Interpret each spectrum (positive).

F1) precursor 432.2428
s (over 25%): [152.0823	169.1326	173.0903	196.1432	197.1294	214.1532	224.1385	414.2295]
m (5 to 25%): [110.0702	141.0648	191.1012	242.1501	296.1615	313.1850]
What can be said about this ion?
C18H34N5O7+; most likely C18H33N5O7 as [M+H]+. No structure assigned. Retention time: 0.6 min.
Ranked candidates for C18H33N5O7 [M+H]+: CC(C)CC(NC(=O)C(N)CCC(N)=O)C(=O)NC(C)C(=O)NC(C(=O)O)C(C)O (in silico), p=0.12 | CCC(C)C(NC(=O)C(N)CCC(N)=O)C(=O)NC(C)C(=O)NC(C(=O)O)C(C)O (in silico), p=0.06 | other, p=0.82
Annotated peaks: 313.1850 C14H25N4O4+ | 296.1615 C14H22N3O4+ | 242.1501 C11H20N3O3+ | 224.1385 C11H18N3O2+ | 214.1532 C10H20N3O2+ | 197.1294 C10H17N2O2+ | 196.1432 C10H18N3O+ | 191.1012 C7H15N2O4+ | 169.1326 C9H17N2O+ | 152.0823 C7H10N3O+ | 141.0648 C6H9N2O2+ | 110.0702 C5H8N3+

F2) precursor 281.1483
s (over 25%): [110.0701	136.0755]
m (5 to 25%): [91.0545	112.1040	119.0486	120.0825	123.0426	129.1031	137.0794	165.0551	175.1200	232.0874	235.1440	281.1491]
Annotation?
C14H21N2O4+; most likely C14H20N2O4 as [M+H]+. No structure assigned. Class: Carboxylic acids and derivatives. Retention time: 0.6 min.
Annotated peaks: 281.1491 C14H21N2O4+ precursor | 235.1440 C13H19N2O2+ loss of CH2O2 | 165.0551 C9H9O3+ | 136.0755 C8H10NO+ | 123.0426 C7H7O2+ | 119.0486 C8H7O+ | 91.0545 C7H7+

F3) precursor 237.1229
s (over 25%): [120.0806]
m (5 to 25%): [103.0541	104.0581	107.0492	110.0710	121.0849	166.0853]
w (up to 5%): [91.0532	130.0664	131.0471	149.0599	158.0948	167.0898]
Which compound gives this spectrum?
C12H17N2O3+; most likely C12H16N2O3 as [M+H]+. No structure assigned. Retention time: 0.9 min.
Ranked candidates for C12H16N2O3 [M+H]+: 2-(ethylcarbamoylamino)-3-phenylpropanoic acid, CCNC(=O)NC(Cc1ccccc1)C(=O)O, p=0.14 | Ala-phe, CC(N)C(=O)NC(Cc1ccccc1)C(=O)O, p=0.11 | beta-Ala-Phe, NCCC(=O)NC(Cc1ccccc1)C(=O)O, p=0.05 | other, p=0.70
Annotated peaks: 166.0853 C9H12NO2+ loss of C3H5NO | 107.0492 C7H7O+ | 103.0541 C8H7+

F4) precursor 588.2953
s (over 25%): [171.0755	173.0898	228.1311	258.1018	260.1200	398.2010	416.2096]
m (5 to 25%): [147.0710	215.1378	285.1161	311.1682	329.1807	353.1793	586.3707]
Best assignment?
Best formula C31H40F3N5OS as [M+H]+; not identified further. Retention time: 1.6 min.
Annotated peaks: 215.1378 C8H18F3N2O+ | 173.0898 C5H12F3N2O+ | 171.0755 C5H13F2N2S+

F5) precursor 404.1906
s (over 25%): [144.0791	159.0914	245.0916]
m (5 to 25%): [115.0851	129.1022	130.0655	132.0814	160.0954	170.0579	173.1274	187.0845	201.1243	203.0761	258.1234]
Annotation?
C19H26N5O5+; most likely C19H25N5O5 as [M+H]+. No structure assigned. Class: Polypeptides. Retention time: 2.1 min.
Ranked candidates for C19H25N5O5 [M+H]+: CC(N)C(=O)NC(C)C(=O)NC(Cc1c[nH]c2ccccc12)C(=O)NCC(=O)O (in silico), p=0.22 | other, p=0.78
Annotated peaks: 258.1234 C14H16N3O2+ | 245.0916 C13H13N2O3+ | 203.0761 C6H11N4O4+ | 201.1243 C9H17N2O3+ | 173.1274 C8H17N2O2+ | 159.0914 C10H11N2+ | 144.0791 C10H10N+ | 132.0814 C9H10N+ | 130.0655 C9H8N+

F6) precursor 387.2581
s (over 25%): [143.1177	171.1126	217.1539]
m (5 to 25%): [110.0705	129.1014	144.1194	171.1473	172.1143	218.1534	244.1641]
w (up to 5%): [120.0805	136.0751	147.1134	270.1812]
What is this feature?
C18H35N4O5+; most likely C18H34N4O5 as [M+H]+. No structure assigned. Retention time: 2.7 min.
Ranked candidates for C18H34N4O5 [M+H]+: CC(N)C(=O)NC(C(=O)NC(C(=O)NC(C(=O)O)C(C)C)C(C)C)C(C)C (in silico), p=0.16 | other, p=0.84
Annotated peaks: 270.1812 C13H24N3O3+ | 244.1641 C11H22N3O3+ | 217.1539 C10H21N2O3+ | 171.1473 C9H19N2O+ | 171.1126 C8H15N2O2+ | 147.1134 C6H15N2O2+ | 143.1177 C7H15N2O+ | 136.0751 C8H10NO+ | 110.0705 C5H8N3+

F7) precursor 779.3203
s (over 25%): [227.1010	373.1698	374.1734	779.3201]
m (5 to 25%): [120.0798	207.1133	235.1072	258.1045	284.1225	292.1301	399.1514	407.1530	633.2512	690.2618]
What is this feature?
C33H47N8O14+; most likely C33H46N8O14 as [M+H]+. No structure assigned. Retention time: 3.0 min.
Ranked candidates for C33H46N8O14 [M+H]+: CC(NC(=O)CNC(=O)C(CCC(=O)O)NC(=O)C1CCCN1C(=O)C(CC(=O)O)NC(=O)CNC(=O)C(Cc1ccccc1)NC(=O)C(N)CO)C(=O)O (in silico), p=0.13 | other, p=0.87
Annotated peaks: 779.3201 C33H47N8O14+ precursor | 690.2618 C31H40N5O13+ loss of C2H7N3O | 258.1045 C5H16N5O7+ | 235.1072 C12H15N2O3+ | 207.1133 C11H15N2O2+

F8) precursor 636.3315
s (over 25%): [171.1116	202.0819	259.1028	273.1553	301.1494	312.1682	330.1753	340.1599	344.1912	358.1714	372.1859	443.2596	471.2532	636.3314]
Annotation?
C29H46N7O9+; most likely C29H45N7O9 as [M+H]+. No structure assigned. Retention time: 3.8 min.
Annotated peaks: 636.3314 C29H46N7O9+ precursor | 358.1714 C14H24N5O6+ | 273.1553 C11H21N4O4+ | 171.1116 C8H15N2O2+

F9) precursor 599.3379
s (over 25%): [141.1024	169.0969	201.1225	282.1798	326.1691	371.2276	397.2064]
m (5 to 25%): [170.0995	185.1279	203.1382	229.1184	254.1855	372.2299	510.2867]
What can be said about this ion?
C27H47N6O9+; most likely C27H46N6O9 as [M+H]+. No structure assigned. Class: Polypeptides. Retention time: 3.9 min.
Annotated peaks: 510.2867 C24H40N5O7+ loss of C3H7NO2 | 282.1798 C14H24N3O3+ | 254.1855 C13H24N3O2+ | 203.1382 C9H19N2O3+ | 201.1225 C9H17N2O3+ | 185.1279 C9H17N2O2+ | 169.0969 C8H13N2O2+ | 141.1024 C7H13N2O+

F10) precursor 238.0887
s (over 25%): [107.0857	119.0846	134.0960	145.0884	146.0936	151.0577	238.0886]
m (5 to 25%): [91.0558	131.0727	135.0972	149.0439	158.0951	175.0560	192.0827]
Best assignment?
C12H16NO2S+; most likely C12H15NO2S as [M+H]+. No structure assigned. Retention time: 4.2 min.
Ranked candidates for C12H15NO2S [M+H]+: 2-(3,4-dimethylphenyl)-1,3-thiazolidine-4-carboxylic acid, Cc1ccc(C2NC(C(=O)O)CS2)cc1C, p=0.16 | 2-(3,5-dimethylphenyl)-1,3-thiazolidine-4-carboxylic acid, Cc1cc(C)cc(C2NC(C(=O)O)CS2)c1, p=0.16 | other, p=0.68
Annotated peaks: 238.0886 C12H16NO2S+ precursor | 192.0827 C11H14NS+ loss of CH2O2 | 175.0560 C11H11S+ loss of CH5NO2 | 158.0951 C11H12N+ loss of CH4O2S | 151.0577 C9H11S+ loss of C3H5NO2 | 134.0960 C9H12N+ | 119.0846 C9H11+ | 107.0857 C8H11+

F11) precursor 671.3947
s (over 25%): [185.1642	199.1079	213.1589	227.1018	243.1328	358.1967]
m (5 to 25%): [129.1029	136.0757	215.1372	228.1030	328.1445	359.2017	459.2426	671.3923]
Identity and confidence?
C31H55N6O10+; most likely C31H54N6O10 as [M+H]+. No structure assigned. Retention time: 4.3 min.
Annotated peaks: 671.3923 C31H55N6O10+ precursor | 358.1967 C16H28N3O6+ | 213.1589 C11H21N2O2+ | 199.1079 C9H15N2O3+ | 185.1642 C10H21N2O+ | 136.0757 C8H10NO+

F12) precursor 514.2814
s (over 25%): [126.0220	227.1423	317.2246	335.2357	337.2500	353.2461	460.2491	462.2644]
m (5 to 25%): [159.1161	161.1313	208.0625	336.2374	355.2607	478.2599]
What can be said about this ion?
Composition C26H44NO7S+; not identified further. Retention time: 5.2 min.
Annotated peaks: 478.2599 C26H40NO5S+ loss of 2 H2O | 460.2491 C26H38NO4S+ loss of 3 H2O | 355.2607 C24H35O2+ | 353.2461 C24H33O2+ | 337.2500 C24H33O+ | 335.2357 C24H31O+ | 317.2246 C24H29+ | 227.1423 C16H19O+ | 208.0625 C7H14NO4S+ | 161.1313 C12H17+ | 159.1161 C12H15+ | 126.0220 C2H8NO3S+

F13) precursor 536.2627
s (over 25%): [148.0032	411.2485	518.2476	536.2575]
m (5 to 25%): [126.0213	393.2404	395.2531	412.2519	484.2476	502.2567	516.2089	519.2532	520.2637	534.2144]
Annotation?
C26H43NNaO7S+; most likely C26H43NO7S as [M+Na]+. No structure assigned. Retention time: 5.2 min.
Ranked candidates for C26H43NO7S [M+Na]+: CC(CCC(=O)NCCS(=O)(=O)O)C1CCC2C3C(OO)C=C4CC(O)CCC4(C)C3CCC12C (in silico), p=0.07 | CC(CCC(=O)NCCS(=O)(=O)O)C1C=CC2C3C(O)C(O)C4CC(O)CCC4(C)C3CCC12C (in silico), p=0.04 | CC(CCC(=O)NCCS(=O)(=O)O)C1CCC2C3C(O)C=C4CC(O)CCC4(C)C3CC(O)C12C (in silico), p=0.04 | other, p=0.85
Annotated peaks: 411.2485 C24H36NaO4+ | 395.2531 C24H36NaO3+ | 126.0213 C2H8NO3S+

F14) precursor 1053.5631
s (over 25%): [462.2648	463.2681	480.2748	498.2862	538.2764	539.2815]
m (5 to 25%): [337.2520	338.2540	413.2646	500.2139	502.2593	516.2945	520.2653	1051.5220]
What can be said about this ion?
Composition C52H90N2NaO14S2+; not identified further. Retention time: 5.6 min.
Annotated peaks: 338.2540 C16H36NO6+

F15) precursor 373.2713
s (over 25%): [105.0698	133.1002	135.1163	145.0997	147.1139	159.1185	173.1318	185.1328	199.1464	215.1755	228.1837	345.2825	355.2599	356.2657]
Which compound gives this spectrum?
Composition C24H37O3+; not identified further. Retention time: 6.3 min.
Annotated peaks: 355.2599 C24H35O2+ loss of H2O | 199.1464 C15H19+ | 185.1328 C14H17+ | 173.1318 C13H17+ | 145.0997 C11H13+ | 135.1163 C10H15+ | 133.1002 C10H13+ | 105.0698 C8H9+

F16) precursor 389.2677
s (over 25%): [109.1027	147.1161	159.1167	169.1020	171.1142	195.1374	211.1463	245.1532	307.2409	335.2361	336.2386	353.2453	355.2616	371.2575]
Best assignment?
Composition C24H37O4+; not identified further. Class: Steroids and steroid derivatives. Retention time: 6.3 min.
Annotated peaks: 371.2575 C24H35O3+ loss of H2O | 353.2453 C24H33O2+ loss of 2 H2O | 335.2361 C24H31O+ loss of 3 H2O | 307.2409 C23H31+ loss of CH6O4 | 245.1532 C16H21O2+ | 211.1463 C16H19+ | 195.1374 C12H19O2+ | 169.1020 C13H13+ | 159.1167 C12H15+ | 147.1161 C11H15+

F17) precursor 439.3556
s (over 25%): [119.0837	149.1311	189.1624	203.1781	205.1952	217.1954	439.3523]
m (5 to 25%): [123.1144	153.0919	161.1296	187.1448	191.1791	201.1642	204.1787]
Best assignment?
Composition C30H47O2+; not identified further. Retention time: 6.5 min.
Annotated peaks: 439.3523 C30H47O2+ precursor | 217.1954 C16H25+ | 205.1952 C15H25+ | 203.1781 C15H23+ | 201.1642 C15H21+ | 191.1791 C14H23+ | 189.1624 C14H21+ | 153.0919 C9H13O2+ | 149.1311 C11H17+

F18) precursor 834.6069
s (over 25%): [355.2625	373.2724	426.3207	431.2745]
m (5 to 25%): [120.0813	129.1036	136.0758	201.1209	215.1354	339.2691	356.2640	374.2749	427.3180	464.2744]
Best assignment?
Composition C48H84NO10+; not identified further. Retention time: 6.9 min.
Annotated peaks: 427.3180 C28H43O3+ | 426.3207 C24H44NO5+ | 373.2724 C24H37O3+ | 355.2625 C24H35O2+ | 339.2691 C24H35O+

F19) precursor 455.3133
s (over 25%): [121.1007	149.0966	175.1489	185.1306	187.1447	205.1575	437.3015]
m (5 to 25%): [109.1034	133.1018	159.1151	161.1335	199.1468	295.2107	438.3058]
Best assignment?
Composition C29H43O4+; not identified further. Retention time: 7.4 min.
Annotated peaks: 437.3015 C29H41O3+ loss of H2O | 205.1575 C14H21O+ | 199.1468 C15H19+ | 185.1306 C14H17+ | 175.1489 C13H19+ | 161.1335 C12H17+ | 159.1151 C12H15+ | 149.0966 C10H13O+ | 133.1018 C10H13+ | 121.1007 C9H13+

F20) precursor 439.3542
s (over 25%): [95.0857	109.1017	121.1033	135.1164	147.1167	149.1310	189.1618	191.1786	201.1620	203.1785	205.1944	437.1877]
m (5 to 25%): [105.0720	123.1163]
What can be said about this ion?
Composition C30H47O2+; not identified further. Retention time: 8.1 min.
Annotated peaks: 205.1944 C15H25+ | 203.1785 C15H23+ | 201.1620 C15H21+ | 191.1786 C14H23+ | 189.1618 C14H21+ | 149.1310 C11H17+ | 147.1167 C11H15+ | 135.1164 C10H15+ | 123.1163 C9H15+ | 109.1017 C8H13+ | 95.0857 C7H11+

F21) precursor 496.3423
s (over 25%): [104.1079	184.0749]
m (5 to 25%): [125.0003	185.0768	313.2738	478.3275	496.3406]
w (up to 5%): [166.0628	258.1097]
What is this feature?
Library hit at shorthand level: LPC 16:0 | C24H50NO7P | [M+H]+. Branching and the place of the chain on the backbone are not determined. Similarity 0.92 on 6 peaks. Retention time: 8.6 min.
Annotated peaks: 496.3406 C24H51NO7P+ precursor | 478.3275 C24H49NO6P+ loss of H2O | 313.2738 C19H37O3+ | 184.0749 C12H10NO+ | 166.0628 C5H13NO3P+ | 125.0003 C2H6O4P+ | 104.1079 C5H14NO+

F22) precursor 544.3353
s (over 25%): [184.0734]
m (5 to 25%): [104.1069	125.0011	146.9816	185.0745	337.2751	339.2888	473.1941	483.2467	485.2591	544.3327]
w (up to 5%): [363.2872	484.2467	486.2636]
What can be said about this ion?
Composition C26H52NNaO7P+; not identified further. Class: Glycerophospholipids. Retention time: 8.8 min.
Annotated peaks: 544.3327 C26H52NNaO7P+ precursor | 485.2591 C23H43NaO7P+ loss of C3H9N | 337.2751 C21H37O3+ | 146.9816 C2H5NaO4P+ | 104.1069 C5H14NO+

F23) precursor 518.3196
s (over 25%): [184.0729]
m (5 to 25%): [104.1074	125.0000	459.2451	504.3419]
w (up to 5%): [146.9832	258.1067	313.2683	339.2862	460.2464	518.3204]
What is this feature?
Composition C24H50NNaO7P+; not identified further. Class: Glycerophospholipids. Retention time: 8.9 min.
Annotated peaks: 518.3204 C24H50NNaO7P+ precursor | 459.2451 C21H41NaO7P+ loss of C3H9N | 104.1074 C5H14NO+

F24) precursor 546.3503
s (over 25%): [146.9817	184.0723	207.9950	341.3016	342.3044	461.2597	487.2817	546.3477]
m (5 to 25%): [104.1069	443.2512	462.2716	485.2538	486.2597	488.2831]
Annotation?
Composition C26H54NNaO7P+; not identified further. Class: Glycerophospholipids. Retention time: 9.3 min.
Annotated peaks: 546.3477 C26H54NNaO7P+ precursor | 487.2817 C23H45NaO7P+ loss of C3H9N | 461.2597 C21H43NaO7P+ loss of C5H11N | 443.2512 C21H41NaO6P+ | 341.3016 C21H41O3+ | 146.9817 C2H5NaO4P+ | 104.1069 C5H14NO+

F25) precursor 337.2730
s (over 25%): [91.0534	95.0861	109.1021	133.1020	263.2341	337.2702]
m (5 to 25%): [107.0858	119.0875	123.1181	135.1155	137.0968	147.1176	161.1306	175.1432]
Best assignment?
Composition C21H37O3+; not identified further. Retention time: 10.1 min.
Annotated peaks: 337.2702 C21H37O3+ precursor | 263.2341 C18H31O+ loss of C3H6O2 | 147.1176 C11H15+ | 137.0968 C9H13O+ | 135.1155 C10H15+ | 133.1020 C10H13+ | 123.1181 C9H15+ | 109.1021 C8H13+ | 107.0858 C8H11+ | 95.0861 C7H11+ | 91.0534 C7H7+

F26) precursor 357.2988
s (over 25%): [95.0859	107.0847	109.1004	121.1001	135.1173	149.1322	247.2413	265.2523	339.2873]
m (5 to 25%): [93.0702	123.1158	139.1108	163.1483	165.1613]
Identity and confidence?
Tentative: MG 18:1 (C21H40O4, [M+H]+). Double-bond position and branching are not determined. Retention time: 10.7 min.
Annotated peaks: 339.2873 C21H39O3+ loss of H2O | 265.2523 C18H33O+ loss of C3H8O3 | 247.2413 C18H31+ | 163.1483 C12H19+ | 149.1322 C11H17+ | 139.1108 C9H15O+ | 135.1173 C10H15+ | 123.1158 C9H15+ | 121.1001 C9H13+ | 109.1004 C8H13+ | 107.0847 C8H11+ | 95.0859 C7H11+ | 93.0702 C7H9+

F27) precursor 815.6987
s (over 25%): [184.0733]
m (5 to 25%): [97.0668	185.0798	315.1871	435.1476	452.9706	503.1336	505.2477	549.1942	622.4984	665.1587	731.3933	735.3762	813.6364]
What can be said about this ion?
Fragments are those of a sphingomyelin. Mass fits SM 42:1;O2, C47H95N2O6P, as [M+H]+. Retention time: 12.0 min.
Annotated peaks: 184.0733 C5H15NO4P+

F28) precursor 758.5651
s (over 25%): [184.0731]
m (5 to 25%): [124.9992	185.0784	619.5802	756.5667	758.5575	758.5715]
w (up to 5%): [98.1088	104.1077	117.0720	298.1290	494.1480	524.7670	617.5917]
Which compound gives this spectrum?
Lipid: PC 34:2 (C42H80NO8P, [M+H]+). Sum composition; the individual chains are not resolved. Retention time: 12.5 min.
Annotated peaks: 758.5715 C42H81NO8P+ precursor | 184.0731 C5H15NO4P+ | 124.9992 C2H6O4P+

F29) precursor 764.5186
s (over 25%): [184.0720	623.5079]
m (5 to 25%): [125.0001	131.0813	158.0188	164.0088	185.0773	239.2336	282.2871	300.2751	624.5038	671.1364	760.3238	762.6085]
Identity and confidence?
Composition C43H75NO8P+; not identified further. Class: Glycerophospholipids. Retention time: 13.1 min.
Annotated peaks: 184.0720 C5H15NO4P+ | 125.0001 C2H6O4P+

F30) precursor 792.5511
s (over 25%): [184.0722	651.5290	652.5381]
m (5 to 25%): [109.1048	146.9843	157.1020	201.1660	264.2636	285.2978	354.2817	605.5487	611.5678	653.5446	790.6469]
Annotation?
Composition C45H79NO8P+; not identified further. Class: Glycerophospholipids. Retention time: 13.5 min.
Annotated peaks: 652.5381 C39H75NO4P+ | 605.5487 C39H73O4+ | 354.2817 C24H36NO+ | 184.0722 C5H15NO4P+ | 157.1020 C12H13+ | 146.9843 C4H4O4P+

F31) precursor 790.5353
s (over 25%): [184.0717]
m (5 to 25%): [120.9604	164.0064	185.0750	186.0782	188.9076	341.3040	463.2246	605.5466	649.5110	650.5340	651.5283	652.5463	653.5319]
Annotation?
Composition C43H78NNaO8P+; not identified further. Another ion of the same compound would help confirm this. Retention time: 13.6 min.
Annotated peaks: 463.2246 C23H37NaO6P+ | 341.3040 C21H41O3+ | 164.0064 C2H8NNaO4P+

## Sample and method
Organism or sample type: Mus musculus
Instrument: maXis
Preparation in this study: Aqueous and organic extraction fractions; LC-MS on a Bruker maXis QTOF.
Study design: Control mouse dataset with aqueous (A) and organic (B) extraction fractions of numbered samples, plus chow, stool, control and QC samples. Runs are triplicate injections of each sample.
Sample: extract: aqueous
Study: Mouse dataset
Tags: Mouse
